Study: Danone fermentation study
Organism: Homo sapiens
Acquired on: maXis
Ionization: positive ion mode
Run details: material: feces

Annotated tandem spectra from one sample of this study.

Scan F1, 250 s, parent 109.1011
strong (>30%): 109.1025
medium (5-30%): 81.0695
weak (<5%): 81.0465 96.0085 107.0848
The ion is C8H13+. Confidence 0.93.
Peak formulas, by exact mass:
81.0695 = C6H9+ loss of C2H4

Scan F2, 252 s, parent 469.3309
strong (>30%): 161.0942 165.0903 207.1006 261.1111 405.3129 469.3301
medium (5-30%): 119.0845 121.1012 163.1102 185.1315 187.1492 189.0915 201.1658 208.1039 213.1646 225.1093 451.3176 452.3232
The ion is C30H45O4+. Confidence 0.98.
Peak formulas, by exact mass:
119.0845 = C9H11+
121.1012 = C9H13+
165.0903 = C10H13O2+
185.1315 = C14H17+
189.0915 = C12H13O2+
207.1006 = C12H15O3+
213.1646 = C16H21+
261.1111 = C15H17O4+
405.3129 = C29H41O+ loss of CH2O2 + H2O
469.3301 = C30H45O4+ (precursor)

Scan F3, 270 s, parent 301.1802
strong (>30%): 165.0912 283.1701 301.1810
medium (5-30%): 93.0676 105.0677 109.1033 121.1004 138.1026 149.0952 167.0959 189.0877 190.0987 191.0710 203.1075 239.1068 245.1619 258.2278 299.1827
The ion is C19H25O3+. Confidence 0.95.
Peak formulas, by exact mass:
121.1004 = C9H13+ loss of C10H12O3
149.0952 = C10H13O+ loss of C9H12O2
165.0912 = C10H13O2+ loss of C9H12O
190.0987 = C12H14O2+•
191.0710 = C11H11O3+ loss of C8H14
203.1075 = C13H15O2+ loss of C6H10O
239.1068 = C16H15O2+ loss of C3H10O
283.1701 = C19H23O2+ loss of H2O
301.1810 = C19H25O3+ (precursor)

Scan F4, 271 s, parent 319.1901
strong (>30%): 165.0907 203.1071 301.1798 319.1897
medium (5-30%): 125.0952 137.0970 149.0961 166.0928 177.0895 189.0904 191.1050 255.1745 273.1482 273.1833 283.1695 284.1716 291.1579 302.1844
C19H27O4+; most likely C19H26O4 as [M+H]+. No structure assigned. Confidence 0.86.
Peak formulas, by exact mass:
125.0952 = C8H13O+ loss of C11H14O3
149.0961 = C10H13O+ loss of C9H14O3
165.0907 = C10H13O2+ loss of C9H14O2
189.0904 = C12H13O2+ loss of C7H14O2
203.1071 = C13H15O2+ loss of C6H12O2
255.1745 = C18H23O+ loss of CH2O2 + H2O
273.1482 = C17H21O3+ loss of C2H6O
273.1833 = C18H25O2+ loss of CH2O2
283.1695 = C19H23O2+ loss of 2 H2O
291.1579 = C17H23O4+ loss of C2H4
301.1798 = C19H25O3+ loss of H2O
319.1897 = C19H27O4+ (precursor)
Structure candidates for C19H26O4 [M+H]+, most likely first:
Cc1c(C)c2c(c(C)c1O)C=CC(C)(CCCC(C)C(=O)O)O2 (in silico): 0.11
none of these: 0.89

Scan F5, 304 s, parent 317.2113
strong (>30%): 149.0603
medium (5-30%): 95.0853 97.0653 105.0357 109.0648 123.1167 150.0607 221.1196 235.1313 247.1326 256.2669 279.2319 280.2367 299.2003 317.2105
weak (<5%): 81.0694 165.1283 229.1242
The ion is C20H29O3+. Confidence 0.98.
Peak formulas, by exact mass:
81.0694 = C6H9+
95.0853 = C7H11+
97.0653 = C6H9O+
109.0648 = C7H9O+
123.1167 = C9H15+ loss of C11H14O3
149.0603 = C9H9O2+ loss of C11H20O
247.1326 = C15H19O3+ loss of C5H10
299.2003 = C20H27O2+ loss of H2O
317.2105 = C20H29O3+ (precursor)
Structure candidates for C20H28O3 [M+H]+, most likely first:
CC(C)c1cc(C=O)c(C2(C)CCCC(C)(C)C2C=O)cc1O: 0.10
CC1C2=CC(=O)OC2=CC2C1CC(O)C1C(C)(C)CCCC21C: 0.03
none of these: 0.87

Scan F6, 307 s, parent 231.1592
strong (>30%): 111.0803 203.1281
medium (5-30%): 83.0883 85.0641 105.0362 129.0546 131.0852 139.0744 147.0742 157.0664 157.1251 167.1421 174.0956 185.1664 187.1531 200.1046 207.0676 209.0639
C12H23O4+; most likely C12H22O4 as [M+H]+. No structure assigned. Likely class: Fatty Acyls. Confidence 0.96.
Peak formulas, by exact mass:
85.0641 = C5H9O+ loss of C7H14O3
111.0803 = C7H11O+ loss of C5H12O3
129.0546 = C6H9O3+ loss of C6H14O
131.0852 = C10H11+ loss of C2H12O4
167.1421 = C11H19O+ loss of CH2O2 + H2O
203.1281 = C10H19O4+ loss of C2H4
Structure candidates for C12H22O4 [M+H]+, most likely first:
Diethyl suberate, CCOC(=O)CCCCCCC(=O)OCC: 0.39
none of these: 0.61

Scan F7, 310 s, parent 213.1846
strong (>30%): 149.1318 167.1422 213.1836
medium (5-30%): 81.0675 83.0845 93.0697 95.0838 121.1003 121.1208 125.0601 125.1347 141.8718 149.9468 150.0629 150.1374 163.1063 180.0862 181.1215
C13H25O2+; most likely C13H24O2 as [M+H]+. No structure assigned. Confidence 0.92.
Peak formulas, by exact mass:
83.0845 = C6H11+ loss of C7H14O2
93.0697 = C7H9+ loss of C6H16O2
149.1318 = C11H17+ loss of C2H8O2
167.1422 = C11H19O+ loss of C2H6O
213.1836 = C13H25O2+ (precursor)

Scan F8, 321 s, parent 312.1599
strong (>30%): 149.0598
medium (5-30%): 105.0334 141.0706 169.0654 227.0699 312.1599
The ion is C19H22NO3+. Likely class: Benzodioxoles. Confidence 1.00.
Peak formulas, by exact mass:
105.0334 = C7H5O+
141.0706 = C11H9+ loss of C8H13NO3
149.0598 = C9H9O2+ loss of C10H13NO
169.0654 = C12H9O+ loss of C7H13NO2
227.0699 = C14H11O3+ loss of C5H11N
312.1599 = C19H22NO3+ (precursor)

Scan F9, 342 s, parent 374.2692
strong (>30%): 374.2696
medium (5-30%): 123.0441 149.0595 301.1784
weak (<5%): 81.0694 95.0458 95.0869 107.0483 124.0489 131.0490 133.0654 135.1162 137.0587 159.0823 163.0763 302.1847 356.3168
The ion is C23H36NO3+. Likely class: Phenols. Confidence 1.00.
Peak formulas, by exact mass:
81.0694 = C6H9+
107.0483 = C7H7O+
123.0441 = C7H7O2+
131.0490 = C9H7O+
133.0654 = C9H9O+
135.1162 = C10H15+
137.0587 = C8H9O2+
149.0595 = C9H9O2+
301.1784 = C19H25O3+ loss of C4H11N
374.2696 = C23H36NO3+ (precursor)

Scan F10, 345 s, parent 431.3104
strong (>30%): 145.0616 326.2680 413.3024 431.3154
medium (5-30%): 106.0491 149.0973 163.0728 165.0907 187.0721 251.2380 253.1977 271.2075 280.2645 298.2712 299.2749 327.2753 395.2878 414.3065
C22H43N2O6+; most likely C22H42N2O6 as [M+H]+. No structure assigned. Likely class: Carboxylic acids and derivatives. Confidence 0.96.
Peak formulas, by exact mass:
106.0491 = C3H8NO3+
145.0616 = C5H9N2O3+
165.0907 = C10H13O2+
187.0721 = C7H11N2O4+
280.2645 = C18H34NO+ loss of C4H9NO5
326.2680 = C19H36NO3+ loss of C3H7NO3
413.3024 = C22H41N2O5+ loss of H2O
431.3154 = C22H43N2O6+ (precursor)
Structure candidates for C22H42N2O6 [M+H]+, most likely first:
N-3-hydroxy-13-methyl-hexadecanoyl glycyl-serine, CC(C)CCCCCCCCCCCC(O)CC(=O)NCC(=O)NC(CO)C(=O)O: 0.46
CCCCCCCCCCCCCCC(O)CC(=O)NCC(=O)NC(CO)C(=O)O (in silico): 0.04
none of these: 0.50

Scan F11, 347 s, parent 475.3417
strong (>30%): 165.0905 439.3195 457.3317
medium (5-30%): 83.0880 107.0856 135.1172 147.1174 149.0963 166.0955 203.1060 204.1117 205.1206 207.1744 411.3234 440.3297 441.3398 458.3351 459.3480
The ion is C29H47O5+. Confidence 0.98.
Peak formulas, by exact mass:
107.0856 = C8H11+
135.1172 = C10H15+
147.1174 = C11H15+
149.0963 = C10H13O+
165.0905 = C10H13O2+
203.1060 = C13H15O2+
207.1744 = C14H23O+
411.3234 = C28H43O2+ loss of CH2O2 + H2O
439.3195 = C29H43O3+ loss of 2 H2O
440.3297 = C29H44O3+•
457.3317 = C29H45O4+ loss of H2O

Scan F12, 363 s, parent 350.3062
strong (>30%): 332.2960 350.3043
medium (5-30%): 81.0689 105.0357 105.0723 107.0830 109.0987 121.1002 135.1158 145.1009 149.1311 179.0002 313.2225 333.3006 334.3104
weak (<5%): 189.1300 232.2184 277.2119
The ion is C22H40NO2+. Confidence 0.98.
Peak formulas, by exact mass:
81.0689 = C6H9+
121.1002 = C9H13+
135.1158 = C10H15+
145.1009 = C11H13+
332.2960 = C22H38NO+ loss of H2O
350.3043 = C22H40NO2+ (precursor)

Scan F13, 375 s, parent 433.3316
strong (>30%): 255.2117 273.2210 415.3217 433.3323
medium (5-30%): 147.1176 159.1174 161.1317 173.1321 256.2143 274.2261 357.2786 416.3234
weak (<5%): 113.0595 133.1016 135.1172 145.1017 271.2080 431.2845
The ion is C27H45O4+. Confidence 1.00.
Peak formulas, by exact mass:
113.0595 = C6H9O2+
133.1016 = C10H13+
135.1172 = C10H15+
145.1017 = C11H13+
147.1176 = C11H15+
159.1174 = C12H15+
161.1317 = C12H17+
173.1321 = C13H17+
255.2117 = C19H27+ loss of C8H18O4
273.2210 = C19H29O+ loss of C8H16O3
357.2786 = C24H37O2+ loss of C3H8O2
415.3217 = C27H43O3+ loss of H2O
433.3323 = C27H45O4+ (precursor)

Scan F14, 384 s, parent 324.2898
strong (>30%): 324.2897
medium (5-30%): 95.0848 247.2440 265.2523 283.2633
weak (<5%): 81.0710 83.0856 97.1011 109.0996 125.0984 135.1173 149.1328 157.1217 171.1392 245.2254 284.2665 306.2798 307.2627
Ion formula probably C20H38NO2+. Confidence 0.64.
Peak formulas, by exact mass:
83.0856 = C6H11+
95.0848 = C7H11+
97.1011 = C7H13+
135.1173 = C10H15+ loss of C10H23NO2
149.1328 = C11H17+ loss of C9H21NO2
157.1217 = C9H17O2+ loss of C11H21N
245.2254 = C18H29+ loss of C2H9NO2
265.2523 = C18H33O+ loss of C2H5NO
283.2633 = C18H35O2+ loss of C2H3N
306.2798 = C20H36NO+ loss of H2O
307.2627 = C20H35O2+ loss of NH3
324.2897 = C20H38NO2+ (precursor)

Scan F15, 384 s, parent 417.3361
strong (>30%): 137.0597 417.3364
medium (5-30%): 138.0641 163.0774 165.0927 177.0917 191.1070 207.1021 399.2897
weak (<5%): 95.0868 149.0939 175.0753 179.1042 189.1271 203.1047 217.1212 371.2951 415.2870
The ion is C27H45O3+. Confidence 0.96.
Peak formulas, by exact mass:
137.0597 = C8H9O2+
175.0753 = C11H11O2+
177.0917 = C11H13O2+
189.1271 = C13H17O+
191.1070 = C12H15O2+
207.1021 = C12H15O3+
217.1212 = C14H17O2+
371.2951 = C25H39O2+ loss of C2H6O
417.3364 = C27H45O3+ (precursor)

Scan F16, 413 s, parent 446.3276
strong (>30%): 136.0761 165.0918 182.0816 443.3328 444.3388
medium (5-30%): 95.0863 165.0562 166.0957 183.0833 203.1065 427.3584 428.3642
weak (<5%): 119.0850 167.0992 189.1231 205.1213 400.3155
The ion is C27H44NO4+. Likely class: Carboxylic acids and derivatives. Confidence 0.94.
Peak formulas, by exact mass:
95.0863 = C7H11+
119.0850 = C9H11+
136.0761 = C8H10NO+
165.0562 = C12H7N+•
165.0918 = C10H13O2+
182.0816 = C9H12NO3+
203.1065 = C13H15O2+
205.1213 = C13H17O2+

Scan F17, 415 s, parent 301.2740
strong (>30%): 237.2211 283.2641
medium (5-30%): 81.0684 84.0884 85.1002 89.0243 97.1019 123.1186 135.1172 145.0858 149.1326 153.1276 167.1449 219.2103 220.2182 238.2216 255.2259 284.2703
The ion is C18H37O3+. Likely class: Fatty Acyls. Confidence 0.99.
Peak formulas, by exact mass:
85.1002 = C6H13+
97.1019 = C7H13+
135.1172 = C10H15+ loss of C8H22O3
145.0858 = C7H13O3+ loss of C11H24
149.1326 = C11H17+ loss of C7H20O3
153.1276 = C10H17O+ loss of C8H20O2
219.2103 = C16H27+ loss of C2H10O3
237.2211 = C16H29O+ loss of C2H8O2
283.2641 = C18H35O2+ loss of H2O
Structure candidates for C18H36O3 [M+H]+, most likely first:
2-hydroxyoctadecanoate, CCCCCCCCCCCCCCCCC(O)C(=O)O: 0.07
methyl 14-methoxyhexadecanoate, CCC(CCCCCCCCCCCCC(=O)OC)OC: 0.03
methyl 12-methoxyhexadecanoate, CCCCC(CCCCCCCCCCC(=O)OC)OC: 0.03
none of these: 0.87

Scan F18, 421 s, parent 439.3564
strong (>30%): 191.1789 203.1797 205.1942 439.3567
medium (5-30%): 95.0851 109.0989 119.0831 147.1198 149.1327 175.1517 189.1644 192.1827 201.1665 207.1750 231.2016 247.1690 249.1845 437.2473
The ion is C30H47O2+. Likely class: Prenol lipids. Confidence 1.00.
Peak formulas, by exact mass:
95.0851 = C7H11+
149.1327 = C11H17+
189.1644 = C14H21+
191.1789 = C14H23+
203.1797 = C15H23+
205.1942 = C15H25+
207.1750 = C14H23O+
247.1690 = C16H23O2+ loss of C14H24
249.1845 = C16H25O2+ loss of C14H22
439.3567 = C30H47O2+ (precursor)

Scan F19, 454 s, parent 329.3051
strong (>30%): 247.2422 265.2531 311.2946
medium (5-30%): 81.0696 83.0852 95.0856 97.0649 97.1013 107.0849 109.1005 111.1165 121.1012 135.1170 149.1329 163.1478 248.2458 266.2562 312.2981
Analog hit: Methyl 12-hydroxyoctadecanoate | CCCCCCC(O)CCCCCCCCCCC(=O)OC | [M+H]+ | delta +14.0157 | +CH2. Likely C20H40O3, observed as [M+H]+. Likely change: one more CH2 (methylated form or homolog). The scaffold is a hypothesis.
Peak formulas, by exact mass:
81.0696 = C6H9+
83.0852 = C6H11+
95.0856 = C7H11+
97.0649 = C6H9O+
97.1013 = C7H13+
107.0849 = C8H11+
109.1005 = C8H13+
111.1165 = C8H15+
121.1012 = C9H13+
135.1170 = C10H15+ loss of C10H26O3
149.1329 = C11H17+ loss of C9H24O3
163.1478 = C12H19+ loss of C8H22O3
247.2422 = C18H31+ loss of C2H10O3
265.2531 = C18H33O+ loss of C2H8O2
311.2946 = C20H39O2+ loss of H2O

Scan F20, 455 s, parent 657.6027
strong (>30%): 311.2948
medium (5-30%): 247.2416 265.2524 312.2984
The ion is C40H81O6+. Likely class: Fatty Acyls. Confidence 0.99.
Peak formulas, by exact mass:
247.2416 = C18H31+
265.2524 = C18H33O+
311.2948 = C20H39O2+

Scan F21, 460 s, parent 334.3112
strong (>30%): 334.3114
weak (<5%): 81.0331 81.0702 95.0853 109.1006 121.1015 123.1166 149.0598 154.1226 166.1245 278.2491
The ion is C22H40NO+. Confidence 0.90.
Peak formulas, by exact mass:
81.0331 = C5H5O+
81.0702 = C6H9+
95.0853 = C7H11+
109.1006 = C8H13+
121.1015 = C9H13+
123.1166 = C9H15+
154.1226 = C9H16NO+ loss of C13H24
334.3114 = C22H40NO+ (precursor)

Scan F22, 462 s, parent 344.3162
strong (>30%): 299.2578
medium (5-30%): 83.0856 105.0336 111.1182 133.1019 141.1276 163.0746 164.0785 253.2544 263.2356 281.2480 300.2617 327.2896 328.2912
C20H42NO3+; most likely C20H38O3 as [M+NH4]+. No structure assigned. Likely class: Fatty Acyls. Confidence 0.95.
Peak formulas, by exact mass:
83.0856 = C6H11+
133.1019 = C10H13+
141.1276 = C9H17O+
263.2356 = C18H31O+ loss of C2H11NO2
281.2480 = C18H33O2+ loss of C2H9NO
299.2578 = C18H35O3+ loss of C2H7N
327.2896 = C20H39O3+ loss of NH3
Structure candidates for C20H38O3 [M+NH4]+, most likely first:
ethyl 10-oxooctadecanoate, CCCCCCCCC(=O)CCCCCCCCC(=O)OCC: 0.15
none of these: 0.85

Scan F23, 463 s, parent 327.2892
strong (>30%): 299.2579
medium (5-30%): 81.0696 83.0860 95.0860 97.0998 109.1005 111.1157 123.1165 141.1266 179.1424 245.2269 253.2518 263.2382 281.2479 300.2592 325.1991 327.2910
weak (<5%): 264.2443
C20H39O3+; most likely C20H38O3 as [M+H]+. No structure assigned. Confidence 0.98.
Peak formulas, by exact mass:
81.0696 = C6H9+
83.0860 = C6H11+
95.0860 = C7H11+
109.1005 = C8H13+
111.1157 = C8H15+
123.1165 = C9H15+
141.1266 = C9H17O+ loss of C11H22O2
179.1424 = C12H19O+ loss of C8H20O2
245.2269 = C18H29+ loss of C2H10O3
253.2518 = C17H33O+ loss of C3H6O2
281.2479 = C18H33O2+ loss of C2H6O
299.2579 = C18H35O3+ loss of C2H4
327.2910 = C20H39O3+ (precursor)
Structure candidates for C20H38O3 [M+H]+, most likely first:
ethyl 10-oxooctadecanoate, CCCCCCCCC(=O)CCCCCCCCC(=O)OCC: 0.25
none of these: 0.75

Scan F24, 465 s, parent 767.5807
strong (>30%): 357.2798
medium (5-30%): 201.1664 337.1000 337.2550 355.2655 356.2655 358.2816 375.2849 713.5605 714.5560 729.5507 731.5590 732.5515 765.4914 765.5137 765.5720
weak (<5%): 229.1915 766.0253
C48H79O7+; most likely C48H78O7 as [M+H]+. No structure assigned. Likely class: Steroids and steroid derivatives. Confidence 0.93.
Peak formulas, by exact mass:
357.2798 = C24H37O2+
731.5590 = C48H75O5+ loss of 2 H2O
Structure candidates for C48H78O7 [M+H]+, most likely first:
CC(CCC(=O)OC1CCC2(C)C(C1)CC(O)C1C2CCC2(C)C(C(C)CCC(=O)O)CCC12)C1CCC2C3C(O)CC4CC(O)CCC4(C)C3CCC12C: 0.15
none of these: 0.85

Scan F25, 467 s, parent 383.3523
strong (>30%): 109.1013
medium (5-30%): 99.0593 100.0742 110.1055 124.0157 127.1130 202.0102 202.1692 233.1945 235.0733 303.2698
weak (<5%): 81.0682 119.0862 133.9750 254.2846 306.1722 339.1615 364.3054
The ion is C24H47O3+. Confidence 0.96.
Peak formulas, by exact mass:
109.1013 = C8H13+
119.0862 = C9H11+
